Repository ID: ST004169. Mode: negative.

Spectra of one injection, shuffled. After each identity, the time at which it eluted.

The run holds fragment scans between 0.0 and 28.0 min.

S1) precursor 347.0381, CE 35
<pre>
moz = 78.958; relInt = 999; ion = O3P- metaphosphate
moz = 96.968; relInt = 473; ion = H2O4P- dihydrogen phosphate
moz = 135.030; relInt = 193; ion = C4H7O5-
moz = 347.038; relInt = 55; ion = C10H12N4O8P- (precursor)
moz = 150.978; relInt = 55
moz = 211.000; relInt = 51
moz = 138.979; relInt = 31; ion = C2H4O5P-
</pre>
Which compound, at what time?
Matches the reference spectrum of Inosine-5'-monophosphate. Formula C10H13N4O8P, ion [M-H]-, structure O=c1[nH]cnc2c1ncn2C1OC(COP(=O)(O)O)C(O)C1O. It comes off at 8.9 min.

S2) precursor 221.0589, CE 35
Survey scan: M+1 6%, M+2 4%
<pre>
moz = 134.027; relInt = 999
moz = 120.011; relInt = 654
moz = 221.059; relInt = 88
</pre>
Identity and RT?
Cystathionine, NC(CCSCC(N)C(=O)O)C(=O)O; C7H14N2O4S, [M-H]-. No standard was run. It comes off at 9.0 min.
Ranked candidates for C7H14N2O4S [M-H]-: Cystathionine, NC(CCSCC(N)C(=O)O)C(=O)O (0.96) | not listed (0.04)

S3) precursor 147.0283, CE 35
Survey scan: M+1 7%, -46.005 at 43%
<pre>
moz = 87.007; relInt = 999; ion = C3H3O3- (loss of C2H4O2)
moz = 147.028; relInt = 107; ion = C5H7O5- (precursor)
moz = 129.018; relInt = 78; ion = C5H5O4- (loss of H2O)
moz = 85.028; relInt = 67; ion = C4H5O2- (loss of CH2O3)
moz = 121.003; relInt = 62
moz = 59.012; relInt = 50; ion = C2H3O2- (loss of C3H4O3)
moz = 65.997; relInt = 34
</pre>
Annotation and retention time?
The ion is best explained as C5H7O5-. It comes off at 10.5 min.

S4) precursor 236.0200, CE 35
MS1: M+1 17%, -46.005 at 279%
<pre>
moz = 236.020; relInt = 999; ion = C10H6NO6- (precursor)
moz = 193.014; relInt = 989; ion = C9H5O5- (loss of HNCO)
moz = 208.025; relInt = 817; ion = C9H6NO5- (loss of CO)
moz = 209.009; relInt = 759; ion = C9H5O6- (loss of HCN)
moz = 190.014; relInt = 357
moz = 165.019; relInt = 236; ion = C8H5O4- (loss of C2HNO2)
moz = 209.026; relInt = 235
moz = 114.008; relInt = 213
moz = 181.014; relInt = 132; ion = C8H5O5- (loss of C2HNO)
moz = 153.019; relInt = 78; ion = C7H5O4- (loss of C3HNO2)
</pre>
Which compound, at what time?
Level 4: C10H6NO6-. It comes off at 27.2 min.

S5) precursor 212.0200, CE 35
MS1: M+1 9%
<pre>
moz = 185.009; relInt = 999; ion = C7H5O6- (loss of HCN)
moz = 212.020; relInt = 416; ion = C8H6NO6- (precursor)
moz = 139.016; relInt = 125
moz = 88.005; relInt = 70; ion = C2H2NO3- (loss of C6H4O3)
moz = 169.014; relInt = 64; ion = C7H5O5- (loss of HNCO)
moz = 114.008; relInt = 56
moz = 118.003; relInt = 37
moz = 145.014; relInt = 34
moz = 115.016; relInt = 34
moz = 65.997; relInt = 33
</pre>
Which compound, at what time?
Ion C8H6NO6-; neutral C8H7NO6, RDBE 6; structure open. It comes off at 16.3 min.

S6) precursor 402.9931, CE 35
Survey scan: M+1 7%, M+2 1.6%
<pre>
moz = 78.958; relInt = 999; ion = O3P- metaphosphate
moz = 158.924; relInt = 951
moz = 111.018; relInt = 433
moz = 272.956; relInt = 241
moz = 384.983; relInt = 93; ion = C9H11N2O11P2- (loss of H2O)
moz = 96.968; relInt = 75; ion = H2O4P- dihydrogen phosphate
moz = 323.027; relInt = 58; ion = C9H12N2O9P- (*OP(=O)(O)OCC1OC(n2ccc(=O)[nH]c2=O)C(O)C1O)
moz = 305.017; relInt = 52; ion = C9H10N2O8P- (*P(=O)(O)OCC1OC(n2ccc(=O)[nH]c2=O)C(O)C1O)
moz = 402.993; relInt = 46; ion = C9H13N2O12P2- (precursor)
moz = 176.934; relInt = 33
</pre>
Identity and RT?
C9H14N2O12P2, seen as [M-H]-. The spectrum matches Uridine 5'-diphosphate, O=c1ccn(C2OC(COP(=O)(O)OP(=O)(O)O)C(O)C2O)c(=O)[nH]1 (MSI level 2). It comes off at 9.8 min.

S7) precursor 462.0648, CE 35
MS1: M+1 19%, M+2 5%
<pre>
moz = 96.968; relInt = 999; ion = H2O4P- dihydrogen phosphate
moz = 78.958; relInt = 868; ion = O3P- metaphosphate
moz = 134.046; relInt = 291
moz = 250.057; relInt = 121
moz = 346.055; relInt = 101
moz = 211.000; relInt = 67
moz = 266.089; relInt = 63
moz = 150.978; relInt = 52
moz = 206.067; relInt = 48
moz = 232.046; relInt = 47
</pre>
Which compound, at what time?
N(6)-(1,2-dicarboxyethyl)-AMP, O=C(O)CC(Nc1ncnc2c1ncn2C1OC(COP(=O)(O)O)C(O)C1O)C(=O)O; C14H18N5O11P, [M-H]-. No standard was run. It comes off at 11.4 min.
Ranked candidates for C14H18N5O11P [M-H]-: N(6)-(1,2-dicarboxyethyl)-AMP, O=C(O)CC(Nc1ncnc2c1ncn2C1OC(COP(=O)(O)O)C(O)C1O)C(=O)O (0.93) | not listed (0.07)

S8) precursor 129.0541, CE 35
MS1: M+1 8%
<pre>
moz = 129.054; relInt = 999; ion = C6H9O3- (precursor)
moz = 85.064; relInt = 316; ion = C5H9O- (loss of CO2)
moz = 111.044; relInt = 304; ion = C6H7O2- (loss of H2O)
moz = 59.012; relInt = 147
moz = 65.997; relInt = 123
moz = 83.049; relInt = 121; ion = C5H7O- (loss of CH2O2)
moz = 57.033; relInt = 76; ion = C3H5O- (loss of C3H4O2)
moz = 102.008; relInt = 45
moz = 85.028; relInt = 32; ion = C4H5O2- (loss of C2H4O)
moz = 73.028; relInt = 28
</pre>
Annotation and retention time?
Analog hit: 5-aminolevulinic acid | NCC(=O)CCC(=O)O | [M-H]- | delta -0.9952 | +CH -N. That gives C6H10O3 ([M-H]-). Treat the relationship as a lead only. It comes off at 24.6 min.

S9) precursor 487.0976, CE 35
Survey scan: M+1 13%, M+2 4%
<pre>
moz = 304.033; relInt = 999
moz = 78.958; relInt = 954; ion = O3P- metaphosphate
moz = 96.968; relInt = 483; ion = H2O4P- dihydrogen phosphate
moz = 110.034; relInt = 457
moz = 122.984; relInt = 325; ion = C2H4O4P-
moz = 192.989; relInt = 144
moz = 150.979; relInt = 95
moz = 158.924; relInt = 93
moz = 428.025; relInt = 91; ion = C11H16N3O11P2- (loss of C3H9N)
moz = 184.939; relInt = 87; ion = C2H3O6P2-
</pre>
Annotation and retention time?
Putatively Citicoline (C14H26N4O11P2, [M-H]-): C[N+](C)(C)CCOP(=O)(O)OP(=O)([O-])OCC1OC(n2ccc(N)nc2=O)C(O)C1O. It comes off at 8.4 min.

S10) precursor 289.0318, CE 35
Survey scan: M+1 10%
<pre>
moz = 96.968; relInt = 999; ion = H2O4P- (loss of C7H12O6)
moz = 78.958; relInt = 180; ion = O3P-
moz = 199.000; relInt = 76; ion = C4H8O7P- (loss of C3H6O3)
moz = 138.979; relInt = 49
</pre>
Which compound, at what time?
C7H14O10P-; most likely C7H15O10P as [M-H]-. No structure assigned. It comes off at 9.4 min.
Ranked candidates for C7H15O10P [M-H]-: O=CC(O)C(O)C(O)C(O)C(O)COP(=O)(O)O (0.11) | O=P(O)(O)OCC1OC(O)(CO)C(O)C(O)C1O (0.06) | not listed (0.83)

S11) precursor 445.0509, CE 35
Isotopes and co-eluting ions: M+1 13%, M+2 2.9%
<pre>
moz = 78.958; relInt = 999; ion = O3P- metaphosphate
moz = 201.966; relInt = 174
moz = 96.968; relInt = 162; ion = H2O4P- dihydrogen phosphate
moz = 158.924; relInt = 142
moz = 272.956; relInt = 125
moz = 322.043; relInt = 101
moz = 383.999; relInt = 95; ion = C9H12N3O10P2- (*P(=O)(O)OP(=O)(O)OCC1OC(n2ccc(N)nc2=O)C(O)C1O)
moz = 445.051; relInt = 35; ion = C11H19N4O11P2- (precursor)
</pre>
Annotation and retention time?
Cdp-ethanolamine, C11H20N4O11P2, [M-H]-, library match (level 2). SMILES NCCOP(=O)(O)OP(=O)(O)OCC1OC(n2ccc(N)nc2=O)C(O)C1O. It comes off at 9.3 min.

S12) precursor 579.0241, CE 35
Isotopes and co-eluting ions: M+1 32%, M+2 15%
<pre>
moz = 158.924; relInt = 999
moz = 78.958; relInt = 884; ion = O3P-
moz = 111.018; relInt = 661
moz = 402.993; relInt = 558
moz = 384.983; relInt = 347
moz = 272.956; relInt = 340
moz = 96.968; relInt = 303; ion = H2O4P-
moz = 323.028; relInt = 295
moz = 254.990; relInt = 243
moz = 305.017; relInt = 173
</pre>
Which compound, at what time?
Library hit: Uridine 5'-diphosphoglucuronic acid; C15H22N2O18P2; [M-H]-; O=C(O)C1OC(OP(=O)(O)OP(=O)(O)OCC2OC(n3ccc(=O)[nH]c3=O)C(O)C2O)C(O)C(O)C1O. Regioisomers cannot be ruled out by MS2. It comes off at 11.9 min.

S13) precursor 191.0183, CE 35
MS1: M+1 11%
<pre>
moz = 111.007; relInt = 999; ion = C5H3O3- (loss of CH4O4)
moz = 87.007; relInt = 493; ion = C3H3O3- (loss of C3H4O4)
moz = 85.028; relInt = 300; ion = C4H5O2- (loss of C2H2O5)
moz = 191.018; relInt = 97; ion = C6H7O7- (precursor)
moz = 129.018; relInt = 74; ion = C5H5O4- (loss of CH2O3)
</pre>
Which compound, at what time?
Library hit: Citric acid; C6H8O7; [M-H]-; O=C(O)CC(O)(CC(=O)O)C(=O)O. It comes off at 10.9 min.

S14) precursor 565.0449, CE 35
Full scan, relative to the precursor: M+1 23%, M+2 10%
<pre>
moz = 78.958; relInt = 999; ion = O3P-
moz = 323.027; relInt = 813
moz = 96.968; relInt = 575; ion = H2O4P-
moz = 241.011; relInt = 286
moz = 272.956; relInt = 227
moz = 158.924; relInt = 198
moz = 211.000; relInt = 182
moz = 384.983; relInt = 163
moz = 280.022; relInt = 120; ion = C8H11NO8P-
moz = 320.977; relInt = 109
</pre>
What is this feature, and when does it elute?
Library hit: Uridine diphosphate glucose; C15H24N2O17P2; [M-H]-; O=P(O)(OC1OC(CO)C(O)C(O)C1O)OP(=O)(O)OCC1OC(n2ccc(=O)[nH]c2=O)C(O)C1O. No standard was run, so an isomer is possible. It comes off at 9.6 min.

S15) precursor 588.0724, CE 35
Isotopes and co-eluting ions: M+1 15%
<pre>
moz = 78.958; relInt = 999; ion = O3P-
moz = 158.924; relInt = 589
moz = 150.040; relInt = 336; ion = C4H8NO5-
moz = 424.005; relInt = 335
moz = 344.039; relInt = 329
moz = 272.956; relInt = 185
moz = 442.015; relInt = 180
moz = 304.982; relInt = 126
moz = 362.050; relInt = 97
moz = 96.968; relInt = 59
</pre>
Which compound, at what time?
[M-H]-, C16H25N5O15P2, CC1OC(OP(=O)(O)OP(=O)(O)OCC2OC(n3cnc4c(=O)[nH]c(N)nc43)C(O)C2O)C(O)C(O)C1O, GDP-L-fucose [level 2] Stereochemistry is not determined. It comes off at 10.5 min.

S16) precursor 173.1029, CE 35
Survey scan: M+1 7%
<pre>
moz = 131.081; relInt = 999; ion = C5H11N2O2- (loss of CH2N2)
moz = 173.103; relInt = 70; ion = C6H13N4O2- (precursor)
moz = 154.946; relInt = 57
moz = 156.076; relInt = 35
moz = 160.009; relInt = 35
</pre>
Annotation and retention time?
Arginine, NC(N)=NCCCC(N)C(=O)O; C6H14N4O2, [M-H]-. No standard was run. It comes off at 12.2 min.
Ranked candidates for C6H14N4O2 [M-H]-: Arginine, NC(N)=NCCCC(N)C(=O)O (0.91) | not listed (0.09)

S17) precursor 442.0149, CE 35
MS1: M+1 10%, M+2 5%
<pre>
moz = 78.958; relInt = 999; ion = O3P- metaphosphate
moz = 158.924; relInt = 866
moz = 150.041; relInt = 571; ion = C4H8NO5-
moz = 344.039; relInt = 123; ion = C10H11N5O7P- (*P(=O)(O)OCC1OC(n2cnc3c(=O)nc(N)[nH]c32)C(O)C1O)
moz = 424.005; relInt = 108; ion = C10H12N5O10P2- (loss of H2O)
moz = 272.956; relInt = 98
moz = 362.050; relInt = 40; ion = C10H13N5O8P- (*OP(=O)(O)OCC1OC(n2cnc3c(=O)nc(N)[nH]c32)C(O)C1O)
</pre>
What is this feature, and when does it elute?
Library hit: Guanosine diphosphate; C10H15N5O11P2; [M-H]-; Nc1nc(=O)c2ncn(C3OC(COP(=O)(O)OP(=O)(O)O)C(O)C3O)c2[nH]1. It comes off at 10.9 min.

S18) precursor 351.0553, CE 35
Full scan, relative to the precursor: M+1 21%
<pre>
moz = 175.023; relInt = 999; ion = C6H7O6- (loss of C6H8O6)
moz = 115.002; relInt = 575; ion = C4H3O4-
moz = 351.058; relInt = 283; ion = C12H15O12- (precursor)
moz = 174.016; relInt = 107
moz = 71.012; relInt = 104; ion = C3H3O2-
moz = 113.023; relInt = 77; ion = C5H5O3-
moz = 291.035; relInt = 76; ion = C10H11O10- (loss of C2H4O2)
moz = 87.007; relInt = 55; ion = C3H3O3-
moz = 99.007; relInt = 54; ion = C4H3O3-
moz = 85.028; relInt = 48; ion = C4H5O2-
</pre>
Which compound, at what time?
Ion formula C12H15O12-; adduct and structure open. Likely class: Dihydrofurans. It comes off at 10.6 min.

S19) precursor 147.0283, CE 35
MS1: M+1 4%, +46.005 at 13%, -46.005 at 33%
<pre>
moz = 147.028; relInt = 999
moz = 87.007; relInt = 956; ion = C3H3O3- (loss of C2H4O2)
moz = 85.028; relInt = 816; ion = C4H5O2- (loss of CH2O3)
moz = 129.018; relInt = 444; ion = C5H5O4- (loss of H2O)
moz = 103.039; relInt = 158; ion = C4H7O3- (loss of CO2)
moz = 101.023; relInt = 91; ion = C4H5O3- (loss of CH2O2)
moz = 57.033; relInt = 70; ion = C3H5O- (loss of C2H2O4)
moz = 103.058; relInt = 65
moz = 59.012; relInt = 55; ion = C2H3O2- acetate or sugar cross-ring ion
moz = 121.003; relInt = 54
</pre>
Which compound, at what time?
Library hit: Citramalic acid; C5H8O5; [M-H]-; C(=O)(O)C(C)(O)CC(=O)O. It comes off at 8.7 min.

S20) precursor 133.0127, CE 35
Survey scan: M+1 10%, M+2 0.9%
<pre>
moz = 115.002; relInt = 999; ion = C4H3O4- (loss of H2O)
moz = 133.013; relInt = 454; ion = C4H5O5- (precursor)
moz = 71.012; relInt = 380; ion = C3H3O2- (loss of CH2O3)
moz = 72.992; relInt = 105; ion = C2HO3- (loss of C2H4O2)
moz = 89.023; relInt = 73; ion = C3H5O3- (loss of CO2)
moz = 116.006; relInt = 55
</pre>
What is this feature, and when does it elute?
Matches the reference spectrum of Malic acid. Formula C4H6O5, ion [M-H]-, structure O=C(O)CC(O)C(=O)O. It comes off at 9.2 min.

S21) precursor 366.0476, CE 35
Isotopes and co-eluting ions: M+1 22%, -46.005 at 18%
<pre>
moz = 180.030; relInt = 999; ion = C8H6NO4- (loss of C7H6O6)
moz = 366.048; relInt = 854; ion = C15H12NO10- (precursor)
moz = 295.047; relInt = 837; ion = C13H11O8- (loss of C2HNO2)
moz = 322.059; relInt = 261; ion = C14H12NO8- (loss of CO2)
moz = 323.042; relInt = 259; ion = C14H11O9- (loss of HNCO)
moz = 349.022; relInt = 238; ion = C15H9O10- (loss of NH3)
moz = 205.025; relInt = 202
moz = 166.053; relInt = 148; ion = C8H8NO3- (loss of C7H4O7)
moz = 190.014; relInt = 84
moz = 246.053; relInt = 76
</pre>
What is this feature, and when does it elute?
Precursor ion composition C15H12NO10-; no structure assigned. It comes off at 16.2 min.

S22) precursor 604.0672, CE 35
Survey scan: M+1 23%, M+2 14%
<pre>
moz = 78.958; relInt = 999; ion = O3P-
moz = 424.005; relInt = 559
moz = 158.924; relInt = 551
moz = 344.039; relInt = 334
moz = 150.041; relInt = 308; ion = C4H8NO5-
moz = 272.956; relInt = 259
moz = 320.977; relInt = 234
moz = 96.968; relInt = 175; ion = H2O4P-
moz = 442.015; relInt = 172
moz = 362.050; relInt = 129
</pre>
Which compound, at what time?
Level 2: Guanosine diphosphate mannose | C16H25N5O16P2 | [M-H]- | Nc1nc(=O)c2ncn(C3OC(COP(=O)(O)OP(=O)(O)OC4OC(CO)C(O)C(O)C4O)C(O)C3O)c2[nH]1 Isomers are not excluded. It comes off at 11.1 min.
